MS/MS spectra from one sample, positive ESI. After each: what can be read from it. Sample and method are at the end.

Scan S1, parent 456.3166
strong (>30%): 131.0704 [C6H11O3+]
medium (5-30%): 117.0549 [C5H9O3+] 117.0913 [C6H13O2+] 145.0859 [C7H13O3+] 175.1329 [C9H19O3+]
weak (<5%): 115.0757 189.1122 233.1742
Which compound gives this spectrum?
Ion C21H46NO9+, likely [M+NH4]+ of C21H42O9; structure open. tR 8.0 min.

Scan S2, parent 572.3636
strong (>30%): 131.0703 [C6H11O3+]
medium (5-30%): 103.0757 [C5H11O2+] 117.0548 [C5H9O3+] 117.0912 [C6H13O2+] 189.1122 [C9H17O4+]
weak (<5%): 113.0600 115.0756 175.1330
Annotation?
Ion C26H54NO12+, likely [M+NH4]+ of C26H50O12; structure open. tR 8.2 min.

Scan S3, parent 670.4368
strong (>30%): 160.0968 [C7H14NO3+] 670.4379 [precursor]
medium (5-30%): 117.0548 [C5H9O3+] 146.0812 [C6H12NO3+] 186.1126 [C9H16NO3+] 204.1228 [C9H18NO4+] 652.4256 [C32H62NO12+ (H2O lost)]
weak (<5%): 86.0605 [C4H8NO+] 100.0761 131.0704 [C6H11O3+] 172.0969 202.1072 220.1181
Which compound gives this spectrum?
The ion is best explained as C32H64NO13+. tR 8.0 min.

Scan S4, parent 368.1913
strong (>30%): 113.0963 [C7H13O+] 171.1014 [C9H15O3+ (C6H15NO6 lost)]
medium (5-30%): 79.0548 [C6H7+] 81.0704 [C6H9+] 85.0653 [C5H9O+] 143.0702 [C7H11O3+] 157.0858 [C8H13O3+]
weak (<5%): 99.0808 [C6H11O+] 351.1649
Annotation?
Ion C15H30NO9+, likely [M+NH4]+ of C15H26O9; structure open. tR 8.0 min.
Possible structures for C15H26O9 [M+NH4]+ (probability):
- 15% 2,2-bis(ethoxycarbonyloxymethyl)butyl ethyl carbonate, CCOC(=O)OCC(CC)(COC(=O)OCC)COC(=O)OCC
- 85% none of these

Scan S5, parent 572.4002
strong (>30%): 131.0703 [C6H11O3+]
medium (5-30%): 103.0757 [C5H11O2+] 117.0549 [C5H9O3+] 117.0912 [C6H13O2+] 175.1329 [C9H19O3+]
weak (<5%): 115.0756 [C6H11O2+] 145.0859 189.1121 [C9H17O4+] 233.1743
Annotation?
Ion C27H58NO11+, likely [M+NH4]+ of C27H54O11; structure open. Class: Organooxygen compounds. tR 8.6 min.
Possible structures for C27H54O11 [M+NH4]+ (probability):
- 21% CC(O)COC(C)COC(C)COC(C)COC(C)COC(C)COC(C)COC(C)COC(C)C(=O)O (in silico)
- 6% CC(O)COC(C)COC(C)COC(C)C(=O)OC(C)COC(C)COC(C)COC(C)COC(C)CO
- 4% CC(O)COC(C)COC(C)COC(C)COC(C)COC(C)COC(C)COC(C)COCCC(=O)O
- 69% none of these

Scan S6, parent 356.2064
strong (>30%): 117.0548 [C5H9O3+] 265.1431 [C15H21O4+ (C3H9NO2 lost)] 321.1696 [C18H25O5+ (H2O + NH3 lost)]
medium (5-30%): 149.0960 [C10H13O+] 177.0545 [C10H9O3+ (C8H21NO3 lost)] 205.1221 [C13H17O2+ (C5H13NO4 lost)] 321.2050
weak (<5%): 83.0861 [C6H11+] 121.0649 [C8H9O+] 129.0910 133.0648 139.1116 147.0439 151.0753 [C9H11O2+] 175.1116 [C12H15O+ (C6H15NO5 lost)] 209.0808 211.0960 237.0756 255.0858 261.1482 303.1949
What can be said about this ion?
The ion is C18H30NO6+. tR 8.5 min.

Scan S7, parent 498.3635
strong (>30%): 115.0756 [C6H11O2+] 117.0912 [C6H13O2+]
medium (5-30%): 97.0652 [C6H9O+] 131.0703 [C6H11O3+] 175.1328 [C9H19O3+] 233.1745 [C12H25O4+]
weak (<5%): 87.0446 87.0809 99.0808 101.0965 145.0859 173.1172 [C9H17O3+]
What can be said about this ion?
Ion C24H52NO9+, likely [M+NH4]+ of C24H48O9; structure open. tR 8.0 min.

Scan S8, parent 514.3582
strong (>30%): 131.0703 [C6H11O3+]
medium (5-30%): 117.0548 [C5H9O3+] 117.0912 [C6H13O2+] 145.0858 [C7H13O3+] 175.1329 [C9H19O3+]
weak (<5%): 87.0446 115.0756 189.1120 233.1745
What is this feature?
Ion C24H52NO10+, likely [M+NH4]+ of C24H48O10; structure open. tR 8.5 min.
Possible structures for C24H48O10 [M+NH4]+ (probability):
- 13% CC(O)COC(C)COC(C)COC(C)COC(C)COC(C)COC(C)COC(C)C(=O)O (in silico)
- 10% CC(O)COC(C)COC(C)COC(C)COC(C)COC(C)COC(C)COCCC(=O)O
- 4% CC(O)COC(C)COC(C)COC(C)C(=O)OC(C)COC(C)COC(C)COC(C)CO
- 73% none of these

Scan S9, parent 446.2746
strong (>30%): 105.0702 [C8H9+] 133.1012 [C10H13+] 161.0960 [C11H13O+] 179.1065 [C11H15O2+] 219.1377 [C14H19O2+]
medium (5-30%): 81.0704 [C6H9+] 87.0446 [C4H7O2+] 91.0546 [C7H7+] 93.0703 [C7H9+] 107.0858 [C8H11+] 117.0548 [C5H9O3+] 117.0911 [C6H13O2+] 119.0856 [C9H11+] 121.1013 [C9H13+] 143.0855 [C11H11+] 147.1167 [C11H15+] 151.1117 [C10H15O+] 173.1324 [C13H17+] 191.1428 [C13H19O+] 207.1377 [C13H19O2+] 237.1482 [C14H21O3+] 251.1486 [C11H23O6+ (C11H17NO2 lost)]
Annotation?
The ion is C22H40NO8+. tR 8.5 min.

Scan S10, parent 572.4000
strong (>30%): 131.0703 [C6H11O3+]
medium (5-30%): 103.0757 [C5H11O2+] 117.0912 [C6H13O2+] 175.1328 [C9H19O3+]
weak (<5%): 115.0756 117.0548 [C5H9O3+] 189.1120 [C9H17O4+] 233.1745
Identity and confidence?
Ion C27H58NO11+, likely [M+NH4]+ of C27H54O11; structure open. Class: Organooxygen compounds. tR 8.5 min.
Possible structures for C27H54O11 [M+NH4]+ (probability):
- 21% CC(O)COC(C)COC(C)COC(C)COC(C)COC(C)COC(C)COC(C)COC(C)C(=O)O (in silico)
- 6% CC(O)COC(C)COC(C)COC(C)C(=O)OC(C)COC(C)COC(C)COC(C)COC(C)CO
- 4% CC(O)COC(C)COC(C)COC(C)COC(C)COC(C)COC(C)COC(C)COCCC(=O)O
- 69% none of these

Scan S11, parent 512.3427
strong (>30%): 115.0756 [C6H11O2+] 131.0703 [C6H11O3+]
medium (5-30%): 97.0652 [C6H9O+] 103.0757 [C5H11O2+] 117.0912 [C6H13O2+]
weak (<5%): 175.1329 [C9H19O3+] 189.1120
Best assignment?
Ion formula probably C24H50NO10+. tR 8.0 min.

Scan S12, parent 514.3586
strong (>30%): 117.0912 [C6H13O2+] 131.0704 [C6H11O3+] 145.0859 [C7H13O3+]
medium (5-30%): 87.0446 [C4H7O2+] 103.0758 [C5H11O2+] 115.0756 [C6H11O2+] 117.0549 [C5H9O3+] 175.1329 [C9H19O3+] 189.1121 [C9H17O4+] 233.1746 [C12H25O4+]
weak (<5%): 97.0652 99.0809 101.0601 101.0965 103.0394 161.0807 161.1172 219.1583 247.1533
Best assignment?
Ion C24H52NO10+, likely [M+NH4]+ of C24H48O10; structure open. tR 8.3 min.
Possible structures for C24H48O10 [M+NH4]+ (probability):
- 13% CC(O)COC(C)COC(C)COC(C)COC(C)COC(C)COC(C)COC(C)C(=O)O (in silico)
- 10% CC(O)COC(C)COC(C)COC(C)COC(C)COC(C)COC(C)COCCC(=O)O
- 4% CC(O)COC(C)COC(C)COC(C)C(=O)OC(C)COC(C)COC(C)COC(C)CO
- 73% none of these

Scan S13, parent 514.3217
strong (>30%): 131.0704 [C6H11O3+] 145.0859 [C7H13O3+]
medium (5-30%): 87.0446 [C4H7O2+] 115.0756 [C6H11O2+] 117.0549 [C5H9O3+] 117.0912 [C6H13O2+] 175.1329 [C9H19O3+]
weak (<5%): 189.1120 [C9H17O4+] 233.1746 [C12H25O4+]
Which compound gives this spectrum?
Ion C23H48NO11+, likely [M+NH4]+ of C23H44O11; structure open. tR 8.5 min.
Possible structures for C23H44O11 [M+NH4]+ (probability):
- 17% C=COCCOCCOCCOCCOCCOCCOCCOCCOCCC(=O)OCC
- 4% C=CCOCCOCCOCCOCCOCCOCCOCCOCCOCCC(=O)OC
- 79% none of these

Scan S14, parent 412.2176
strong (>30%): 117.0548 [C5H9O3+] 171.1014 [C9H15O3+]
medium (5-30%): 81.0704 [C6H9+] 113.0963 [C7H13O+] 145.0858 [C7H13O3+]
weak (<5%): 79.0548 85.0653 [C5H9O+] 131.0703
Annotation?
Ion C17H34NO10+, likely [M+NH4]+ of C17H30O10; structure open. tR 8.2 min.

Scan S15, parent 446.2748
strong (>30%): 105.0702 [C8H9+] 133.1012 [C10H13+] 161.0961 [C11H13O+] 179.1066 [C11H15O2+] 219.1379 [C14H19O2+]
medium (5-30%): 81.0705 [C6H9+] 91.0547 [C7H7+] 93.0704 [C7H9+] 99.0445 [C5H7O2+] 107.0859 [C8H11+] 117.0549 [C5H9O3+] 117.0912 [C6H13O2+] 121.1014 [C9H13+] 135.1168 [C10H15+] 143.0856 [C11H11+] 147.1168 [C11H15+] 151.1118 [C10H15O+] 173.1325 [C13H17+] 177.0887 191.1430 [C13H19O+] 237.1482 [C14H21O3+] 251.1486 [C11H23O6+ (C11H17NO2 lost)]
What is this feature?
The ion is C22H40NO8+. tR 8.6 min.

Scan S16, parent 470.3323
strong (>30%): 145.0859 [C7H13O3+]
medium (5-30%): 87.0446 [C4H7O2+] 117.0912 [C6H13O2+] 131.0703 [C6H11O3+]
weak (<5%): 115.0756 117.0548 175.1329 [C9H19O3+] 203.1276 233.1746
What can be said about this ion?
Ion C22H48NO9+, likely [M+NH4]+ of C22H44O9; structure open. tR 8.6 min.

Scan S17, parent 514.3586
strong (>30%): 131.0703 [C6H11O3+]
medium (5-30%): 103.0757 [C5H11O2+] 117.0548 [C5H9O3+] 117.0912 [C6H13O2+] 145.0859 [C7H13O3+] 189.1121 [C9H17O4+]
weak (<5%): 115.0756 [C6H11O2+] 175.1329 [C9H19O3+]
What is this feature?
Ion C24H52NO10+, likely [M+NH4]+ of C24H48O10; structure open. Class: Organooxygen compounds. tR 8.1 min.
Possible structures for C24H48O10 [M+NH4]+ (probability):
- 13% CC(O)COC(C)COC(C)COC(C)COC(C)COC(C)COC(C)COC(C)C(=O)O (in silico)
- 10% CC(O)COC(C)COC(C)COC(C)COC(C)COC(C)COC(C)COCCC(=O)O
- 4% CC(O)COC(C)COC(C)COC(C)C(=O)OC(C)COC(C)COC(C)COC(C)CO
- 73% none of these

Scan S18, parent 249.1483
strong (>30%): 175.0753 [C11H11O2+ (C4H10O lost)] 203.1430 [C14H19O+ (CH2O2 lost)] 231.1377 [C15H19O2+ (H2O lost)] 249.1481 [precursor]
medium (5-30%): 105.0702 [C8H9+ (C7H12O3 lost)] 119.0857 [C9H11+ (C6H10O3 lost)] 133.1012 [C10H13+ (C5H8O3 lost)] 143.0855 [C11H11+ (C4H10O3 lost)] 145.1011 [C11H13+ (C4H8O3 lost)] 147.0804 [C10H11O+ (C5H10O2 lost)] 147.1167 [C11H15+ (C4H6O3 lost)] 157.1011 [C12H13+ (C3H8O3 lost)] 161.0961 [C11H13O+ (C4H8O2 lost)] 161.1324 [C12H17+ (C3H4O3 lost)] 171.0804 [C12H11O+ (C3H10O2 lost)] 171.1167 [C13H15+ (C2H6O3 lost)] 175.1115 [C12H15O+ (C3H6O2 lost)] 175.1479 [C13H19+ (C2H2O3 lost)] 185.1325 [C14H17+ (CH2O2 + H2O lost)] 189.0910 [C12H13O2+ (C3H8O lost)] 189.1273 [C13H17O+ (C2H4O2 lost)] 231.1023
Annotation?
The ion is C15H21O3+. tR 8.0 min.

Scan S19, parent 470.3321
strong (>30%): 145.0859 [C7H13O3+]
medium (5-30%): 87.0446 [C4H7O2+] 117.0912 [C6H13O2+] 131.0703 [C6H11O3+] 175.1328 [C9H19O3+]
weak (<5%): 115.0755 203.1275 233.1746
Annotation?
Ion C22H48NO9+, likely [M+NH4]+ of C22H44O9; structure open. tR 8.4 min.

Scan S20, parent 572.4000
strong (>30%): 117.0913 [C6H13O2+] 131.0704 [C6H11O3+]
medium (5-30%): 103.0758 [C5H11O2+] 115.0756 [C6H11O2+] 117.0549 [C5H9O3+] 175.1329 [C9H19O3+] 189.1121 [C9H17O4+] 233.1747 [C12H25O4+]
weak (<5%): 247.1541
What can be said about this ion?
Ion C27H58NO11+, likely [M+NH4]+ of C27H54O11; structure open. Class: Organooxygen compounds. tR 8.3 min.
Possible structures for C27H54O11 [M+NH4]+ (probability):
- 21% CC(O)COC(C)COC(C)COC(C)COC(C)COC(C)COC(C)COC(C)COC(C)C(=O)O (in silico)
- 6% CC(O)COC(C)COC(C)COC(C)C(=O)OC(C)COC(C)COC(C)COC(C)COC(C)CO
- 4% CC(O)COC(C)COC(C)COC(C)COC(C)COC(C)COC(C)COC(C)COCCC(=O)O
- 69% none of these

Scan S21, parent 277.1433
strong (>30%): 193.0495 [C10H9O4+ (C6H12 lost)] 277.1430 [precursor]
medium (5-30%): 161.0597 [C10H9O2+ (C6H12O2 lost)] 171.1168 [C13H15+ (C3H6O4 lost)] 175.1117 [C12H15O+ (C4H6O3 lost)] 199.1117 [C14H15O+ (C2H6O3 lost)] 217.1224 [C14H17O2+ (C2H4O2 lost)] 231.1378 [C15H19O2+ (CH2O2 lost)] 245.1174 [C15H17O3+ (CH4O lost)] 259.1327 [C16H19O3+ (H2O lost)] 259.1689
weak (<5%): 105.0702 107.0858 119.0857 133.1013 145.1013 157.1011 [C12H13+ (C4H8O4 lost)] 159.1169 173.0959 189.1273 [C13H17O+ (C3H4O3 lost)] 203.1064 [C13H15O2+ (C3H6O2 lost)] 217.1549
Identity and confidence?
The ion is C16H21O4+. tR 8.6 min.

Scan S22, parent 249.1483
strong (>30%): 203.1430 [C14H19O+ (CH2O2 lost)] 231.1376 [C15H19O2+ (H2O lost)] 249.1480 [precursor]
medium (5-30%): 105.0702 [C8H9+ (C7H12O3 lost)] 119.0857 [C9H11+ (C6H10O3 lost)] 133.1011 [C10H13+ (C5H8O3 lost)] 143.0855 [C11H11+ (C4H10O3 lost)] 145.1010 [C11H13+ (C4H8O3 lost)] 147.0803 [C10H11O+ (C5H10O2 lost)] 147.1167 [C11H15+ (C4H6O3 lost)] 161.0960 [C11H13O+ (C4H8O2 lost)] 161.1324 [C12H17+ (C3H4O3 lost)] 171.0803 [C12H11O+ (C3H10O2 lost)] 171.1167 [C13H15+ (C2H6O3 lost)] 175.0753 [C11H11O2+ (C4H10O lost)] 175.1116 [C12H15O+ (C3H6O2 lost)] 175.1479 [C13H19+ (C2H2O3 lost)] 185.1323 [C14H17+ (CH2O2 + H2O lost)] 189.0908 [C12H13O2+ (C3H8O lost)] 189.1273 [C13H17O+ (C2H4O2 lost)] 217.0861 231.1020
Identity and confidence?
The ion is C15H21O3+. tR 8.3 min.

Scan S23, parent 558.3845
strong (>30%): 117.0549 [C5H9O3+] 131.0704 [C6H11O3+]
medium (5-30%): 103.0758 [C5H11O2+] 117.0913 [C6H13O2+] 145.0859 [C7H13O3+] 175.0966 [C8H15O4+]
weak (<5%): 87.0445 89.0603 101.0601 [C5H9O2+] 103.0394 115.0756 175.1328 [C9H19O3+]
What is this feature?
Ion C26H56NO11+, likely [M+NH4]+ of C26H52O11; structure open. tR 8.0 min.
Possible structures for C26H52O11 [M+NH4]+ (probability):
- 9% CC(O)COC(C)COC(C)COC(C)COC(C)COC(C)COC(C)COC(C)COCC(=O)O (in silico)
- 3% CC(CO)OCC(C)OCC(C)OCC(C)OCC(C)OCC(C)OCC(C)OCC(C)OCC(=O)O (in silico)
- 88% none of these

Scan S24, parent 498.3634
strong (>30%): 115.0756 [C6H11O2+]
medium (5-30%): 97.0652 [C6H9O+] 117.0548 [C5H9O3+] 117.0912 [C6H13O2+] 175.1328 [C9H19O3+]
weak (<5%): 87.0446 87.0809 99.0808 101.0965 131.0703 [C6H11O3+] 173.1172 [C9H17O3+] 233.1746
Which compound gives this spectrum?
Ion C24H52NO9+, likely [M+NH4]+ of C24H48O9; structure open. tR 8.1 min.

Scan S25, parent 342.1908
strong (>30%): 117.0548 [C5H9O3+] 205.1222 [C13H17O2+ (C4H11NO4 lost)] 307.1539 [C17H23O5+ (H2O + NH3 lost)]
medium (5-30%): 151.0753 [C9H11O2+ (C8H17NO4 lost)] 175.1116 [C12H15O+ (C5H13NO5 lost)] 177.0545 [C10H9O3+ (C7H19NO3 lost)] 220.1330 [C13H18NO2+ (C4H10O4 lost)] 265.1432 [C15H21O4+ (C2H7NO2 lost)]
weak (<5%): 115.0756 121.0649 [C8H9O+] 133.0648 147.0439 149.0960 [C10H13O+ (C7H15NO5 lost)] 165.0544 191.1065 211.0961 247.1322 261.1842 279.1581 289.1785 301.0749 325.1996
What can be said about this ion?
Ion C17H28NO6+, likely [M+NH4]+ of C17H24O6; structure open. tR 8.3 min.

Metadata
Source given for the study: environmental samples
Acquired on: Q Exactive
Preparation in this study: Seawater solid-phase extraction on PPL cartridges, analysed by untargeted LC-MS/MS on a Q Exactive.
Material: coastal sea water DOM
Extract: PPL solid-phase extraction
Dataset: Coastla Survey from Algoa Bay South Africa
